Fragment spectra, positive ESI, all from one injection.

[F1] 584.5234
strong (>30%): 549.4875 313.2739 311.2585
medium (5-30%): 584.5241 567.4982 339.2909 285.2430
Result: Head-group and chain ions give diacylglycerol: DG 16:0_16:1, C35H66O5, [M+NH4]+. Elutes at 7.4 min.
Fragment ions: 584.5241: C35H70NO5+ (precursor) | 567.4982: C35H67O5+ loss of NH3 | 549.4875: C35H65O4+ loss of H2O + NH3 | 339.2909: C21H39O3+ | 313.2739: C19H37O3+ | 311.2585: C19H35O3+ | 285.2430: C17H33O3+

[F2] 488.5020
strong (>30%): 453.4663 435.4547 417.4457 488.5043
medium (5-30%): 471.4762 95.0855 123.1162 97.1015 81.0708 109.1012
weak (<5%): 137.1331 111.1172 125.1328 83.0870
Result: Ion C30H66NO3+, likely [M+NH4]+ of C30H62O3; structure open. Estimated probability 0.92. Elutes at 7.3 min.
Fragment ions: 488.5043: C30H66NO3+ (precursor) | 471.4762: C30H63O3+ loss of NH3 | 453.4663: C30H61O2+ loss of H2O + NH3 | 435.4547: C30H59O+ loss of 2 H2O + NH3 | 417.4457: C30H57+ loss of H9NO3 | 137.1331: C10H17+ | 123.1162: C9H15+ | 111.1172: C8H15+ | 109.1012: C8H13+ | 97.1015: C7H13+ | 95.0855: C7H11+ | 81.0708: C6H9+

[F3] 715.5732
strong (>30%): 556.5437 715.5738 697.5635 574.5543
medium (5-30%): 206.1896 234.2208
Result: Ion C40H80N2O6P+, likely [M+H]+ of C40H79N2O6P; structure open. Class: Organic phosphoric acids and derivatives. Estimated probability 0.98. Elutes at 7.1 min.
Fragment ions: 715.5738: C40H80N2O6P+ (precursor) | 697.5635: C40H78N2O5P+ loss of H2O | 574.5543: C38H72NO2+ loss of C2H8NO4P | 556.5437: C38H70NO+ loss of C2H10NO5P | 234.2208: C16H28N+ | 206.1896: C14H24N+

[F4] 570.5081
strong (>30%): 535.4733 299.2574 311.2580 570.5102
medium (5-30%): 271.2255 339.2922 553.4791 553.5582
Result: Level 3: DG 15:0_16:1 | C34H64O5 | [M+NH4]+. Elutes at 7.1 min.
Fragment ions: 570.5102: C34H68NO5+ (precursor) | 553.4791: C34H65O5+ loss of NH3 | 535.4733: C34H63O4+ loss of H2O + NH3 | 311.2580: C19H35O3+ | 299.2574: C18H35O3+ | 271.2255: C16H31O3+

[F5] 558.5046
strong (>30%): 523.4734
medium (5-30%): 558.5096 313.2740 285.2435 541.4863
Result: Ion formula probably C33H68NO5+. Elutes at 7.4 min.
Fragment ions: 558.5096: C33H68NO5+ (precursor) | 523.4734: C33H63O4+ loss of H2O + NH3 | 313.2740: C19H37O3+ | 285.2435: C17H33O3+

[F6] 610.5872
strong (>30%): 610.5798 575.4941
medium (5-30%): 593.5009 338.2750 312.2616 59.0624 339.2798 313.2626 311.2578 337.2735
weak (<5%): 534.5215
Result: No confident match or formula. Elutes at 7.2 min.

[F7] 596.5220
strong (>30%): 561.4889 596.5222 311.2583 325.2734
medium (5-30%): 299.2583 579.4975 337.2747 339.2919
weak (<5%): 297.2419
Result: [M+NH4]+ of DG 16:1_17:1, C36H66O5 (rule-based lipid annotation). Elutes at 7.3 min.
Fragment ions: 596.5222: C36H70NO5+ (precursor) | 579.4975: C36H67O5+ loss of NH3 | 561.4889: C36H65O4+ loss of H2O + NH3 | 337.2747: C21H37O3+ | 325.2734: C20H37O3+ | 311.2583: C19H35O3+ | 299.2583: C18H35O3+ | 297.2419: C18H33O3+

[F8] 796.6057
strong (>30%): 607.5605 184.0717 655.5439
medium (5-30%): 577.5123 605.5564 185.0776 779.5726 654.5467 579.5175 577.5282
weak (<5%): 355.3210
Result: phosphatidylglycerol (or its isomer BMP); PG 36:0; C42H83O10P; [M+NH4]+. Elutes at 6.9 min.
Fragment ions: 655.5439: C39H76O5P+ loss of C3H11NO5 | 654.5467: C35H77NO7P+ loss of C7H10O3 | 577.5282: C34H74O4P+

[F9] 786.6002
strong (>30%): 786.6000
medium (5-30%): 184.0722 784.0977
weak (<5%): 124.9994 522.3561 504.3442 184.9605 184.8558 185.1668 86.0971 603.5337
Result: Level 3: PC 36:2 | C44H84NO8P | [M+H]+. Elutes at 7.0 min.
Fragment ions: 786.6000: C44H85NO8P+ (precursor) | 522.3561: C26H53NO7P+ | 504.3442: C26H51NO6P+ | 184.0722: C5H15NO4P+ | 124.9994: C2H6O4P+ | 86.0971: C5H12N+

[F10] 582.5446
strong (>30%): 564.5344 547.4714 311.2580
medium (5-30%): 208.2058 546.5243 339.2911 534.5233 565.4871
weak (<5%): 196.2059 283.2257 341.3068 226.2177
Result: Lipid Cer 36:1;O3 (C36H71NO4, [M+H]+); chains and positions are not fixed. Estimated probability 0.91. Elutes at 7.3 min.
Fragment ions: 564.5344: C36H70NO3+ loss of H2O | 546.5243: C36H68NO2+ loss of 2 H2O | 534.5233: C35H68NO2+ loss of CH4O2 | 339.2911: C21H39O3+ | 311.2580: C19H35O3+ | 283.2257: C17H31O3+ | 208.2058: C14H26N+ | 196.2059: C13H26N+

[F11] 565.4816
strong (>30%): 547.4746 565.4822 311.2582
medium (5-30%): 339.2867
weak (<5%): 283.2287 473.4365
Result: Ion formula C35H65O5+; adduct and structure open. Class: Glycerolipids. Estimated probability 1.00. Elutes at 7.0 min.
Fragment ions: 565.4822: C35H65O5+ (precursor) | 547.4746: C35H63O4+ loss of H2O | 311.2582: C19H35O3+

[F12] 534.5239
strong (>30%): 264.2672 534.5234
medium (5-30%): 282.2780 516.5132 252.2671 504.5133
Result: Ion formula C35H68NO2+; adduct and structure open. Class: Sphingolipids. Estimated probability 1.00. Elutes at 7.1 min.
Fragment ions: 534.5234: C35H68NO2+ (precursor) | 516.5132: C35H66NO+ loss of H2O | 504.5133: C34H66NO+ loss of CH2O | 282.2780: C18H36NO+ | 264.2672: C18H34N+ | 252.2671: C17H34N+

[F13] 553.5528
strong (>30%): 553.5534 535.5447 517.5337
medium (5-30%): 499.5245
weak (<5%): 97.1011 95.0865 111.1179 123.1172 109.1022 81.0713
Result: Ion C36H73O3+, likely [M+H]+ of C36H72O3; structure open. Estimated probability 0.79. Elutes at 7.0 min.
Fragment ions: 553.5534: C36H73O3+ (precursor) | 535.5447: C36H71O2+ loss of H2O | 517.5337: C36H69O+ loss of 2 H2O | 499.5245: C36H67+ loss of 3 H2O | 97.1011: C7H13+ | 95.0865: C7H11+

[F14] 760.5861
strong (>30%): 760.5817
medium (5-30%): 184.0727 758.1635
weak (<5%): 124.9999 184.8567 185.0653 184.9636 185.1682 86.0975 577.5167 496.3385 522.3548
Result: [M+H]+ of PC 34:1, C42H82NO8P (rule-based lipid annotation). Elutes at 6.9 min.
Fragment ions: 760.5817: C42H83NO8P+ (precursor) | 577.5167: C37H69O4+ loss of C5H14NO4P | 496.3385: C24H51NO7P+ | 184.0727: C5H15NO4P+ | 124.9999: C2H6O4P+

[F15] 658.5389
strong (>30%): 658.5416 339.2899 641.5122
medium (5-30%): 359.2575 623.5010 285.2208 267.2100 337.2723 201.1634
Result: diacylglycerol; DG 18:1_20:5; C41H68O5; [M+NH4]+. Elutes at 7.3 min.
Fragment ions: 658.5416: C41H72NO5+ (precursor) | 641.5122: C41H69O5+ loss of NH3 | 623.5010: C41H67O4+ loss of H2O + NH3 | 359.2575: C23H35O3+ | 339.2899: C21H39O3+ | 337.2723: C21H37O3+ | 285.2208: C20H29O+ | 267.2100: C20H27+ | 201.1634: C15H21+

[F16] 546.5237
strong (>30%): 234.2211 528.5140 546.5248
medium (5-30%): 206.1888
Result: Ion formula C36H68NO2+; adduct and structure open. This ion alone may not settle the call. Estimated probability 0.92. Elutes at 7.2 min.
Fragment ions: 546.5248: C36H68NO2+ (precursor) | 528.5140: C36H66NO+ loss of H2O | 234.2211: C16H28N+

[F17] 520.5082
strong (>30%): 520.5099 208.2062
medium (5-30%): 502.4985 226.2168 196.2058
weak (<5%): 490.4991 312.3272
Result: Ion formula C34H66NO2+; adduct and structure open. Class: Sphingolipids. Estimated probability 1.00. Elutes at 6.9 min.
Fragment ions: 520.5099: C34H66NO2+ (precursor) | 502.4985: C34H64NO+ loss of H2O | 490.4991: C33H64NO+ loss of CH2O | 226.2168: C14H28NO+ | 208.2062: C14H26N+ | 196.2058: C13H26N+

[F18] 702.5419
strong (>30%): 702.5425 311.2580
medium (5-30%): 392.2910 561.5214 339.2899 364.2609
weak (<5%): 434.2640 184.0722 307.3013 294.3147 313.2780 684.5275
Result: Ion formula C39H77NO7P+; adduct and structure open. Class: Glycerophospholipids. Estimated probability 1.00. Elutes at 7.3 min.
Fragment ions: 702.5425: C39H77NO7P+ (precursor) | 561.5214: C37H69O3+ loss of C2H8NO4P | 434.2640: C21H41NO6P+ | 392.2910: C20H43NO4P+ | 364.2609: C18H39NO4P+ | 339.2899: C21H39O3+ | 311.2580: C19H35O3+ | 307.3013: C21H39O+ | 294.3147: C20H40N+ | 184.0722: C5H15NO4P+

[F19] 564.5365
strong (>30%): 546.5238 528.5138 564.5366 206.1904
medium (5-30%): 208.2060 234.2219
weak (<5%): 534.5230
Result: Ion formula C36H70NO3+; adduct and structure open. Class: Fatty Acyls. Estimated probability 1.00. Elutes at 7.3 min.
Fragment ions: 564.5366: C36H70NO3+ (precursor) | 546.5238: C36H68NO2+ loss of H2O | 528.5138: C36H66NO+ loss of 2 H2O | 234.2219: C16H28N+ | 208.2060: C14H26N+ | 206.1904: C14H24N+

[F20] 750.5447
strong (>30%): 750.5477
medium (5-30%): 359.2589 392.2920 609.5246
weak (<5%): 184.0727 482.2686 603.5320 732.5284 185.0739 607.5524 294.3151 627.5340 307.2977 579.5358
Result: Ion formula C43H77NO7P+; adduct and structure open. Estimated probability 1.00. Elutes at 7.0 min.
Fragment ions: 750.5477: C43H77NO7P+ (precursor) | 732.5284: C43H75NO6P+ loss of H2O | 609.5246: C41H69O3+ loss of C2H8NO4P | 603.5320: C39H71O4+ loss of C4H6NO3P | 482.2686: C25H41NO6P+ | 392.2920: C20H43NO4P+ | 359.2589: C23H35O3+ | 294.3151: C20H40N+ | 184.0727: C5H15NO4P+

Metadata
Study design: Aedes albopictus were reared under short-day (diapause-inducing) or long-day (diapause-averting) photoperiod. Eggs were snap-frozen 11 days after oviposition. The study compares metabolomic and lipidomic profiles of diapausing and non-diapausing eggs.
Method: QTOF positive mode
Run type: pooled QC
Data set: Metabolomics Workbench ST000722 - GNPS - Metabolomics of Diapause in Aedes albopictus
Keywords: Metabolomics Workbench, ST000722, MS analysis
